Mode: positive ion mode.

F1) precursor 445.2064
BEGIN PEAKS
85.0284;5.7% <C4H5O2+>
141.0183;21.8% <C6H5O4+>
145.1012;9.2% <C11H13+>
147.1167;11.7% <C11H15+>
149.0596;29.9% <C9H9O2+>
157.1010;7.7% <C12H13+>
159.1163;5.6% <C12H15+>
161.0962;17.8% <C11H13O+>
173.0961;25.8% <C12H13O+>
175.1116;61.2% <C12H15O+>
177.1276;6.7% <C12H17O+>
187.1115;8.6% <C13H15O+>
187.1476;6.3% <C14H19+>
191.0701;12.3% <C11H11O3+>
203.1433;20.6% <C14H19O+>
205.1588;6.0% <C14H21O+>
209.0809;34.6% <C11H13O4+>
215.1436;34.2% <C15H19O+>
233.1540;34.5% <C15H21O2+>
251.1640;35.0% <C15H23O3+>
269.1742;100.0% <C15H25O4+>
270.1762;6.6%
END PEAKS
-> Ion C21H33O10+, likely [M+H]+ of C21H32O10; structure open. Confidence 0.95. Retention 124 s.

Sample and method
Sample origin: Homo sapiens
Instrument: Q Exactive
Sample: material: urine; clinical group: type 1 diabetes, overweight; method: C18 RP-UHPLC, positive mode, Q Exactive
Title: IIN - Seed Urine Data
Tags: Urine, Diabetes, Human
Accession: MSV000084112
